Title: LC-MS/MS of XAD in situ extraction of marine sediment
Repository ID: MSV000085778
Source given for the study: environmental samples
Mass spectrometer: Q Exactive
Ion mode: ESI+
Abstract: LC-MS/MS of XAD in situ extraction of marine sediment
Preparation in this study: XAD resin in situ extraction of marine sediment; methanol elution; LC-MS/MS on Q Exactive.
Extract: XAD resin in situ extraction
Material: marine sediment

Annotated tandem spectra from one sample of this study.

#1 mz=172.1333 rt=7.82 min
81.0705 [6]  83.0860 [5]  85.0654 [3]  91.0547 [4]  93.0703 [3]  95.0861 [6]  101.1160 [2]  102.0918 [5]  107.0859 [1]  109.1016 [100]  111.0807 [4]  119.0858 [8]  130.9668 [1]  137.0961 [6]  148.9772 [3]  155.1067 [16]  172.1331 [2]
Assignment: Ion formula C9H18NO2+; adduct and structure open. (p = 1.00).
Peak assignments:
81.0705: C6H9+ loss of C3H9NO2
83.0860: C6H11+ loss of C3H7NO2
91.0547: C7H7+ loss of C2H11NO2
95.0861: C7H11+ loss of C2H7NO2
109.1016: C8H13+ loss of CH5NO2
111.0807: C7H11O+ loss of C2H7NO
119.0858: C9H11+ loss of 2 H2O + NH3
137.0961: C9H13O+ loss of H2O + NH3
155.1067: C9H15O2+ loss of NH3
172.1331: C9H18NO2+ (precursor)

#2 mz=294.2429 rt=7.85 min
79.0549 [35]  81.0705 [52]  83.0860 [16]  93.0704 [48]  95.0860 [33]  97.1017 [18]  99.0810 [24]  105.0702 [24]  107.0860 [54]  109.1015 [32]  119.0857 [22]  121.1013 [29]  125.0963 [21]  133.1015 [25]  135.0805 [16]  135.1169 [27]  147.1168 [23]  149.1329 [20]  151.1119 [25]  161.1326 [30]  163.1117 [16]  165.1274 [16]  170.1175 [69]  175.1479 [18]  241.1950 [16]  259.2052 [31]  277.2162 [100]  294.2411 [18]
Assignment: Ion formula C18H32NO2+; adduct and structure open. (p = 0.98).
Peak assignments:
79.0549: C6H7+
81.0705: C6H9+
83.0860: C6H11+
93.0704: C7H9+
95.0860: C7H11+
97.1017: C7H13+
99.0810: C6H11O+
105.0702: C8H9+
107.0860: C8H11+
109.1015: C8H13+
119.0857: C9H11+
121.1013: C9H13+
125.0963: C8H13O+
133.1015: C10H13+
135.0805: C9H11O+
135.1169: C10H15+
147.1168: C11H15+
149.1329: C11H17+
151.1119: C10H15O+
161.1326: C12H17+
163.1117: C11H15O+
165.1274: C11H17O+
170.1175: C9H16NO2+
175.1479: C13H19+
241.1950: C18H25+ loss of 2 H2O + NH3
277.2162: C18H29O2+ loss of NH3
294.2411: C18H32NO2+ (precursor)

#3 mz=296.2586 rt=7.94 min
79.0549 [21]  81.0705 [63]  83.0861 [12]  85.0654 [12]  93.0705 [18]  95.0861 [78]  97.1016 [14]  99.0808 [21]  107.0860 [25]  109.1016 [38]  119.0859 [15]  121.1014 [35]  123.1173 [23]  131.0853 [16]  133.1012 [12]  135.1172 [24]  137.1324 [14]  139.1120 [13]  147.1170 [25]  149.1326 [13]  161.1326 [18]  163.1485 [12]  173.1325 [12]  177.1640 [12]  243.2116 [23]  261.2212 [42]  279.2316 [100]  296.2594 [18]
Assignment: Ion formula C18H34NO2+; adduct and structure open. (p = 1.00).
Peak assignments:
79.0549: C6H7+
81.0705: C6H9+
83.0861: C6H11+
85.0654: C5H9O+
93.0705: C7H9+
95.0861: C7H11+
97.1016: C7H13+
99.0808: C6H11O+
107.0860: C8H11+
109.1016: C8H13+
119.0859: C9H11+
121.1014: C9H13+
123.1173: C9H15+
131.0853: C10H11+
133.1012: C10H13+
135.1172: C10H15+
137.1324: C10H17+
139.1120: C9H15O+
147.1170: C11H15+
149.1326: C11H17+
161.1326: C12H17+
163.1485: C12H19+
177.1640: C13H21+
243.2116: C18H27+ loss of 2 H2O + NH3
261.2212: C18H29O+ loss of H2O + NH3
279.2316: C18H31O2+ loss of NH3
296.2594: C18H34NO2+ (precursor)

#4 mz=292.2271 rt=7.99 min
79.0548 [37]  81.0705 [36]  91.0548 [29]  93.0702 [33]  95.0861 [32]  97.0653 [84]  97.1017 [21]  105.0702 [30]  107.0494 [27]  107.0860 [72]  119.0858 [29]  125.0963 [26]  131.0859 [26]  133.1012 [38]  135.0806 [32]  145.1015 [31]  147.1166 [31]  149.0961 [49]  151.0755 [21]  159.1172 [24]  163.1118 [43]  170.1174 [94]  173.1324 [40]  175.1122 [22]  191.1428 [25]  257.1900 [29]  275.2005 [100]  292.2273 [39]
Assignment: Ion formula C18H30NO2+; adduct and structure open. (p = 0.97).
Peak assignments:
79.0548: C6H7+
81.0705: C6H9+
91.0548: C7H7+
93.0702: C7H9+
95.0861: C7H11+
97.0653: C6H9O+
97.1017: C7H13+
105.0702: C8H9+
107.0494: C7H7O+
107.0860: C8H11+
119.0858: C9H11+
125.0963: C8H13O+
131.0859: C10H11+
133.1012: C10H13+
135.0806: C9H11O+
145.1015: C11H13+
147.1166: C11H15+
149.0961: C10H13O+
151.0755: C9H11O2+
159.1172: C12H15+
163.1118: C11H15O+
170.1174: C9H16NO2+
173.1324: C13H17+
175.1122: C12H15O+
191.1428: C13H19O+
257.1900: C18H25O+ loss of H2O + NH3
275.2005: C18H27O2+ loss of NH3
292.2273: C18H30NO2+ (precursor)

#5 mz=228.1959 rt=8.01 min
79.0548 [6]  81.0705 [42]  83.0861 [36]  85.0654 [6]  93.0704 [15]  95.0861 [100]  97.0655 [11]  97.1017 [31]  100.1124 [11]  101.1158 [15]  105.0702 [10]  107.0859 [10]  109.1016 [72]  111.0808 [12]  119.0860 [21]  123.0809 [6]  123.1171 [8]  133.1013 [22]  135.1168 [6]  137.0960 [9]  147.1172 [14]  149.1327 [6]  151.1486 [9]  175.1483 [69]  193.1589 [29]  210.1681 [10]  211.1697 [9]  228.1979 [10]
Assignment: Ion formula C13H26NO2+; adduct and structure open. Likely class: Fatty Acyls. (p = 1.00).
Peak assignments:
79.0548: C6H7+
81.0705: C6H9+
83.0861: C6H11+
85.0654: C5H9O+
93.0704: C7H9+
95.0861: C7H11+
97.0655: C6H9O+
97.1017: C7H13+
100.1124: C6H14N+
105.0702: C8H9+
107.0859: C8H11+
109.1016: C8H13+
111.0808: C7H11O+
119.0860: C9H11+
123.0809: C8H11O+
123.1171: C9H15+
133.1013: C10H13+ loss of C3H13NO2
135.1168: C10H15+ loss of C3H11NO2
147.1172: C11H15+ loss of C2H11NO2
149.1327: C11H17+ loss of C2H9NO2
151.1486: C11H19+ loss of C2H7NO2
175.1483: C13H19+ loss of 2 H2O + NH3
193.1589: C13H21O+ loss of H2O + NH3
211.1697: C13H23O2+ loss of NH3
228.1979: C13H26NO2+ (precursor)

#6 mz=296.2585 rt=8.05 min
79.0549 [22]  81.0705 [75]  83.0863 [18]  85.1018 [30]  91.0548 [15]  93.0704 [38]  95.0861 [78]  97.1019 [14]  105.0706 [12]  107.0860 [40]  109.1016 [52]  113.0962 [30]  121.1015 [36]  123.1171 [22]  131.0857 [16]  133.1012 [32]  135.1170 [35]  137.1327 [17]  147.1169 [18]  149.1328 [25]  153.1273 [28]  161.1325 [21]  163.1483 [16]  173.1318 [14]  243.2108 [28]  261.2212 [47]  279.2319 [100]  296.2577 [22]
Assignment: Ion formula C18H34NO2+; adduct and structure open. (p = 1.00).
Peak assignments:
79.0549: C6H7+
81.0705: C6H9+
83.0863: C6H11+
85.1018: C6H13+
91.0548: C7H7+
93.0704: C7H9+
95.0861: C7H11+
97.1019: C7H13+
105.0706: C8H9+
107.0860: C8H11+
109.1016: C8H13+
113.0962: C7H13O+
121.1015: C9H13+
123.1171: C9H15+
131.0857: C10H11+
133.1012: C10H13+
135.1170: C10H15+
137.1327: C10H17+
147.1169: C11H15+
149.1328: C11H17+
153.1273: C10H17O+
161.1325: C12H17+
163.1483: C12H19+
243.2108: C18H27+ loss of 2 H2O + NH3
261.2212: C18H29O+ loss of H2O + NH3
279.2319: C18H31O2+ loss of NH3
296.2577: C18H34NO2+ (precursor)

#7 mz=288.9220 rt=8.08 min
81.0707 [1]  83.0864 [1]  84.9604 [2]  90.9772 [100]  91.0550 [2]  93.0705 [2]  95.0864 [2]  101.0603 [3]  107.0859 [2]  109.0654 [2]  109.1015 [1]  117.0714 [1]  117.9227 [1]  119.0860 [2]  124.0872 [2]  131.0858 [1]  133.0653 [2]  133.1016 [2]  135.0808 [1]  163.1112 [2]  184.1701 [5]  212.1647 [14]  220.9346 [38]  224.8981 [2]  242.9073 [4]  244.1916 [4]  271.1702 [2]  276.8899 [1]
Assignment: No annotation.

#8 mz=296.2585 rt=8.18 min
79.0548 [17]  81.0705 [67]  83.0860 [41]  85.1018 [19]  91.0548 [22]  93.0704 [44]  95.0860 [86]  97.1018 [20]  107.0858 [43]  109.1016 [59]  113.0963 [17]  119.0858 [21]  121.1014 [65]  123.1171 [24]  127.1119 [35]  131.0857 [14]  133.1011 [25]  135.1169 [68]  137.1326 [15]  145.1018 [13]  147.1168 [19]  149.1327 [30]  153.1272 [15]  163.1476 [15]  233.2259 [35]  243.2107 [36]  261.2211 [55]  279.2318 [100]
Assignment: Ion formula C18H34NO2+; adduct and structure open. (p = 1.00).
Peak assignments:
79.0548: C6H7+
81.0705: C6H9+
83.0860: C6H11+
85.1018: C6H13+
91.0548: C7H7+
93.0704: C7H9+
95.0860: C7H11+
97.1018: C7H13+
107.0858: C8H11+
109.1016: C8H13+
113.0963: C7H13O+
119.0858: C9H11+
121.1014: C9H13+
123.1171: C9H15+
127.1119: C8H15O+
131.0857: C10H11+
133.1011: C10H13+
135.1169: C10H15+
137.1326: C10H17+
145.1018: C11H13+
147.1168: C11H15+
149.1327: C11H17+
153.1272: C10H17O+
163.1476: C12H19+
243.2107: C18H27+ loss of 2 H2O + NH3
261.2211: C18H29O+ loss of H2O + NH3
279.2318: C18H31O2+ loss of NH3

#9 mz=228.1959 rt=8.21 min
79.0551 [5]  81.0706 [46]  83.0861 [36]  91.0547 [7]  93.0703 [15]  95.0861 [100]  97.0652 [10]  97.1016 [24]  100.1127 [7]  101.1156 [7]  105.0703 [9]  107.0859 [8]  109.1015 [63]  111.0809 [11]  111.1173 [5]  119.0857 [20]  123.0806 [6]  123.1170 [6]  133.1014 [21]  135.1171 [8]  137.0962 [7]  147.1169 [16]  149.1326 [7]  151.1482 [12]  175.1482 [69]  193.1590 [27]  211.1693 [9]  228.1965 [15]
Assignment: Ion formula C13H26NO2+; adduct and structure open. Likely class: Fatty Acyls. (p = 1.00).
Peak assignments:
79.0551: C6H7+
81.0706: C6H9+
83.0861: C6H11+
91.0547: C7H7+
93.0703: C7H9+
95.0861: C7H11+
97.0652: C6H9O+
97.1016: C7H13+
100.1127: C6H14N+
105.0703: C8H9+
107.0859: C8H11+
109.1015: C8H13+
111.0809: C7H11O+
111.1173: C8H15+
119.0857: C9H11+
123.0806: C8H11O+
123.1170: C9H15+
133.1014: C10H13+ loss of C3H13NO2
135.1171: C10H15+ loss of C3H11NO2
147.1169: C11H15+ loss of C2H11NO2
149.1326: C11H17+ loss of C2H9NO2
151.1482: C11H19+ loss of C2H7NO2
175.1482: C13H19+ loss of 2 H2O + NH3
193.1590: C13H21O+ loss of H2O + NH3
211.1693: C13H23O2+ loss of NH3
228.1965: C13H26NO2+ (precursor)

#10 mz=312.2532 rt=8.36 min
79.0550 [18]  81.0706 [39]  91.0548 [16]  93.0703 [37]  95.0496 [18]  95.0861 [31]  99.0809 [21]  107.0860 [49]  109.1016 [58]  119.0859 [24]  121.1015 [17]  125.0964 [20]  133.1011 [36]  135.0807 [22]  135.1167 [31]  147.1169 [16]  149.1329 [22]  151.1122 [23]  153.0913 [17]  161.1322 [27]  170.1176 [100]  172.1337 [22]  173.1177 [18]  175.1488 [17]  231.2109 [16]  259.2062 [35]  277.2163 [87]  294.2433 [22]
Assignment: Ion formula C18H34NO3+; adduct and structure open. (p = 1.00).
Peak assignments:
79.0550: C6H7+
81.0706: C6H9+
91.0548: C7H7+
93.0703: C7H9+
95.0496: C6H7O+
95.0861: C7H11+
99.0809: C6H11O+
107.0860: C8H11+
109.1016: C8H13+
119.0859: C9H11+
121.1015: C9H13+
125.0964: C8H13O+
133.1011: C10H13+
135.0807: C9H11O+
135.1167: C10H15+
147.1169: C11H15+
149.1329: C11H17+
151.1122: C10H15O+
153.0913: C9H13O2+
161.1322: C12H17+
170.1176: C9H16NO2+
172.1337: C9H18NO2+
173.1177: C9H17O3+
231.2109: C17H27+ loss of CH7NO3
259.2062: C18H27O+ loss of 2 H2O + NH3
277.2163: C18H29O2+ loss of H2O + NH3
294.2433: C18H32NO2+ loss of H2O

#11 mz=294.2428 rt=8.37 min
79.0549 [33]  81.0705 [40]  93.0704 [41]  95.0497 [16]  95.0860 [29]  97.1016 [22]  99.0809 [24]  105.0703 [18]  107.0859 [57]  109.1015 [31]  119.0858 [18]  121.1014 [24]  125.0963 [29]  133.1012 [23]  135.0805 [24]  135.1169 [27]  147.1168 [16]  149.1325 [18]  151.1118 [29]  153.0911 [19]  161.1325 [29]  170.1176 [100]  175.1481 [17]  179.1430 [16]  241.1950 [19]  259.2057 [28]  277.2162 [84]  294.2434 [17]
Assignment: Ion formula C18H32NO2+; adduct and structure open. (p = 0.93) May be an in-source fragment of 10.
Peak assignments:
79.0549: C6H7+
81.0705: C6H9+
93.0704: C7H9+
95.0497: C6H7O+
95.0860: C7H11+
97.1016: C7H13+
99.0809: C6H11O+
105.0703: C8H9+
107.0859: C8H11+
109.1015: C8H13+
119.0858: C9H11+
121.1014: C9H13+
125.0963: C8H13O+
133.1012: C10H13+
135.0805: C9H11O+
135.1169: C10H15+
147.1168: C11H15+
149.1325: C11H17+
151.1118: C10H15O+
153.0911: C9H13O2+
161.1325: C12H17+
170.1176: C9H16NO2+
175.1481: C13H19+
179.1430: C12H19O+
241.1950: C18H25+ loss of 2 H2O + NH3
259.2057: C18H27O+ loss of H2O + NH3
277.2162: C18H29O2+ loss of NH3
294.2434: C18H32NO2+ (precursor)

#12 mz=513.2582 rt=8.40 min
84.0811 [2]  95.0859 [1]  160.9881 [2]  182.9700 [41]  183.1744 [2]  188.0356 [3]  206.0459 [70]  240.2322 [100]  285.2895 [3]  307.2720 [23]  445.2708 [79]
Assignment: Not annotated.
